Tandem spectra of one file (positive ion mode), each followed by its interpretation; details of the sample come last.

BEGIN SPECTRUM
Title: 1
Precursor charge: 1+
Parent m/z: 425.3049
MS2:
(55.0546; 46)(C4H7+) (57.0703; 123)(C4H9+)
(67.0544; 38)(C5H7+) (69.0702; 617)(C5H9+)
(81.0700; 145)(C6H9+) (83.0856; 225)(C6H11+)
(93.0699; 163)(C7H9+) (95.0854; 114)(C7H11+)
(105.0699; 45)(C8H9+) (107.0854; 138)(C8H11+)
(109.1011; 66)(C8H13+) (111.0803; 108)(C7H11O+)
(121.0645; 64)(C8H9O+) (121.1012; 88)
(123.0802; 42)(C8H11O+) (123.1163; 38)(C9H15+)
(125.1323; 51)(C9H17+) (135.1167; 69)
(139.0751; 151)(C8H11O2+) (161.0957; 38)(C11H13O+)
(163.1480; 135)(C12H19+) (177.1634; 48)(C13H21+)
(191.1064; 50)(C12H15O2+) (201.1269; 62)(C14H17O+)
(215.1429; 44)(C15H19O+) (225.1269; 55)(C16H17O+)
(243.1376; 57)(C16H19O2+) (245.1528; 45)(C16H21O2+)
(261.1480; 64)(C16H21O3+) (283.1688; 89)(C19H23O2+)
(301.1794; 222)(C19H25O3+) (315.1956; 56)(C20H27O3+)
(355.2271; 66)(C23H31O3+) (379.3000; 43)(C27H39O+)
(407.2947; 139)(C28H39O2+) (425.3047; 1000)(C28H41O3+ precursor)
END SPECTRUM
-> Composition C28H41O3+; not identified further. Eluted at 461 s.

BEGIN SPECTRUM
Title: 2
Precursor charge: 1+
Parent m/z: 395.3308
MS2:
(55.0548; 45)(C4H7+) (57.0703; 191)(C4H9+)
(67.0545; 48)(C5H7+) (69.0702; 1000)(C5H9+)
(81.0700; 107)(C6H9+) (83.0856; 291)(C6H11+)
(95.0855; 76)(C7H11+) (107.0854; 58)(C8H11+)
(109.1012; 61)(C8H13+) (121.1010; 43)
(123.1167; 41)(C9H15+) (125.1324; 114)(C9H17+)
(157.1010; 72)(C12H13+) (159.1168; 43)(C12H15+)
(183.1164; 44)(C14H15+) (185.1322; 68)(C14H17+)
(197.1323; 56)(C15H17+) (199.1478; 88)(C15H19+)
(209.1323; 42)(C16H17+) (211.1480; 113)(C16H19+)
(213.1632; 78)(C16H21+) (223.1481; 44)(C17H19+)
(237.1634; 55)(C18H21+) (251.1793; 140)(C19H23+)
(253.1950; 71)(C19H25+) (269.1899; 72)(C19H25O+)
(293.2259; 111)(C22H29+) (307.2410; 65)(C23H31+)
(311.2369; 135)(C22H31O+) (377.3205; 174)(C28H41+)
(395.3304; 416)(C28H43O+ precursor)
END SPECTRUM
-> C28H43O+; most likely C28H42O as [M+H]+. No structure assigned. Likely class: Steroids and steroid derivatives. Eluted at 458 s.
Chance of each structure: CC(C)C(C)C=CC(C)C1CC=C2C3=C(CCC21C)C1(C)CCC(O)CC1=CC3 as [M+H]+ 22%; Cerevisterol, CC(C)C(C)C=CC(C)C1CCC2C3=CC(O)C4(O)CC(O)CCC4(C)C3CCC21C as [M+H-2H2O]+ 14%; not listed 64%

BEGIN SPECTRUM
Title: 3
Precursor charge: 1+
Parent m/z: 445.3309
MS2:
(55.0547; 42)(C4H7+) (57.0704; 187)(C4H9+)
(67.0545; 41)(C5H7+) (69.0702; 1000)(C5H9+)
(81.0701; 121)(C6H9+) (83.0856; 270)(C6H11+)
(93.0699; 89)(C7H9+) (95.0855; 89)(C7H11+)
(105.0697; 48)(C8H9+) (107.0853; 89)(C8H11+)
(109.1011; 59)(C8H13+) (121.1010; 48)
(125.1323; 167)(C9H17+) (131.0854; 43)
(133.1010; 129) (135.1165; 54)
(145.1011; 112) (147.1168; 61)
(149.1322; 68)(C11H17+) (159.1171; 57)(C12H15+)
(161.1318; 46)(C12H17+) (163.1118; 42)(C11H15O+)
(187.1474; 46)(C14H19+) (191.1062; 51)(C12H15O2+)
(193.1225; 53)(C12H17O2+) (239.1802; 71)(C18H23+)
(257.1895; 48)(C18H25O+) (285.1855; 100)(C19H25O2+)
(385.3097; 72)(C26H41O2+) (409.3090; 109)(C28H41O2+)
(427.3215; 107)(C28H43O3+)
END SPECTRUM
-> C28H45O4+; most likely C28H44O4 as [M+H]+. No structure assigned. Eluted at 460 s.

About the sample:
Source given for the study: environmental samples
Instrument: Q Exactive
Preparation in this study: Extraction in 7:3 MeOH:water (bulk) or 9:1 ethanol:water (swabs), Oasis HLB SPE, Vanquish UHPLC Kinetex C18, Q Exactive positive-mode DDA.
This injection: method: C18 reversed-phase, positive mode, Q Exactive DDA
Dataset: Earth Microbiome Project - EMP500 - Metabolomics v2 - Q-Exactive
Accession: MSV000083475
